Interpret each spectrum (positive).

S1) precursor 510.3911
104.1068 : 1.00 C5H14NO+
124.9998 : 0.02 C2H6O4P+
184.0732 : 0.17 C5H15NO4P+
240.1001 : 0.02 C8H19NO5P+
510.3904 : 1.00 C26H57NO6P+ precursor
Annotation: LPC O-18:0, C26H56NO6P, [M+H]+ (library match). Observed at 1665 s.

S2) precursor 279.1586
95.0854 : 0.14 C7H11+
109.1010 : 0.24 C8H13+
123.1156 : 0.17
135.1165 : 0.16 C10H15+
149.0235 : 1.00 C8H5O3+
173.1319 : 0.16 C13H17+
201.0461 : 0.23
271.9664 : 0.14
Annotation: Likely formula C16H22O4 ([M+H]+, ion C16H23O4+). Class: Benzene and substituted derivatives. Observed at 1927 s.
Possible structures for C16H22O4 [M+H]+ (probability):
  Dibutyl phthalate, CCCCOC(=O)c1ccccc1C(=O)OCCCC: 28%
  Octyl hydrogen phthalate, CCCCCCCCOC(=O)c1ccccc1C(=O)O: 7%
  Diisobutyl phthalate, CC(C)COC(=O)c1ccccc1C(=O)OCC(C)C: 6%
  MEHP, CCCCC(CC)COC(=O)c1ccccc1C(=O)O: 4%
  other: 55%

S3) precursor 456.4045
95.0854 : 0.03 C7H11+
109.1011 : 0.02 C8H13+
137.1318 : 0.01 C10H17+
144.1019 : 0.17 C7H14NO2+
277.2902 : 0.02 C20H37+
295.2997 : 0.04 C20H39O+
313.3099 : 0.02 C20H41O2+
353.6931 : 0.01
397.3311 : 0.18 C24H45O4+ (loss of C3H9N)
456.4044 : 1.00 C27H54NO4+ precursor
Annotation: Ion formula C27H54NO4+; adduct and structure open. Class: Fatty Acyls. Observed at 1961 s.

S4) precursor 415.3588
95.0853 : 0.17 C7H11+
99.0437 : 0.17 C5H7O2+
123.1164 : 0.19 C9H15+
135.1168 : 0.19 C10H15+
141.0911 : 0.20 C8H13O2+
149.1324 : 0.35 C11H17+
163.1480 : 0.26 C12H19+
177.1640 : 0.15 C13H21+
205.1945 : 0.19 C15H25+
415.3568 : 1.00 C28H47O2+ precursor
Annotation: Ion formula C28H47O2+; adduct and structure open. Observed at 2051 s.

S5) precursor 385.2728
91.0538 : 1.00 C7H7+
93.0696 : 0.70 C7H9+
95.0852 : 0.61 C7H11+
105.0697 : 0.66 C8H9+
107.0853 : 0.45 C8H11+
117.0698 : 0.42 C9H9+
119.0855 : 0.63 C9H11+
131.0853 : 0.66 C10H11+
159.1172 : 0.41 C12H15+
367.3365 : 0.40
Annotation: Ion formula C25H37O3+; adduct and structure open. Observed at 2076 s.

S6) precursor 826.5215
117.0698 : 0.06 C9H9+
169.1014 : 0.06 C13H13+
170.1178 : 0.08 C9H16NO2+
184.0731 : 1.00 C5H15NO4P+
187.1117 : 0.06 C13H15O+
203.1430 : 0.05 C14H19O+
301.2165 : 0.06 C20H29O2+
341.3047 : 0.34 C21H41O3+
559.4339 : 0.13 C35H59O5+
641.5143 : 0.29
Annotation: Likely formula C44H76NO11P ([M+H]+, ion C44H77NO11P+). Class: Glycerophospholipids. Observed at 2084 s.

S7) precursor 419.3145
101.0469 : 0.04
109.0014 : 0.04
149.0233 : 1.00 C8H5O3+
151.0758 : 0.04 C9H11O2+
153.0550 : 0.16 C8H9O3+
167.0346 : 0.05 C8H7O4+
184.0718 : 0.05
240.2743 : 0.03
309.1549 : 0.04
360.8400 : 0.04
Annotation: Ion formula C26H43O4+; adduct and structure open. Observed at 2258 s.
Possible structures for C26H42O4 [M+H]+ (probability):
  Diisononyl phthalate, CC(C)CCCCCCOC(=O)c1ccccc1C(=O)OCCCCCCC(C)C: 13%
  CCCCC(C)COC(=O)c1ccccc1C(=O)OCCC(C)CC(C)CCCC: 6%
  Dinonyl phthalate, CCCCCCCCCOC(=O)c1ccccc1C(=O)OCCCCCCCCC: 6%
  Octyl decyl phthalate, CCCCCCCCCCOC(=O)c1ccccc1C(=O)OCCCCCCCC: 6%
  bis(2-ethylheptyl) benzene-1,2-dicarboxylate, CCCCCC(CC)COC(=O)c1ccccc1C(=O)OCC(CC)CCCCC: 3%
  other: 66%

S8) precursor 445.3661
137.0596 : 0.86 C8H9O2+
151.0753 : 0.26 C9H11O2+
193.1221 : 0.30 C12H17O2+
207.1379 : 0.31 C13H19O2+
385.3468 : 0.70 C27H45O+ (loss of C2H4O2)
399.3618 : 0.33 C28H47O+ (loss of CH2O2)
403.3567 : 0.43 C27H47O2+ (loss of C2H2O)
417.3725 : 1.00 C28H49O2+ (loss of CO)
427.3560 : 0.34 C29H47O2+ (loss of H2O)
445.3676 : 0.43 C29H49O3+ precursor
Annotation: Ion formula C29H49O3+; adduct and structure open. Class: Prenol lipids. Observed at 2394 s.

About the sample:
Sample origin: Papio anubis
Acquired on: LTQ Orbitrap Velos (Thermo Scientific)
Sample metadata: material: fetal cardiac tissue
Study: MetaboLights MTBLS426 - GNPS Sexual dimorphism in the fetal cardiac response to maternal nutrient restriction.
Tags: Papio anubis
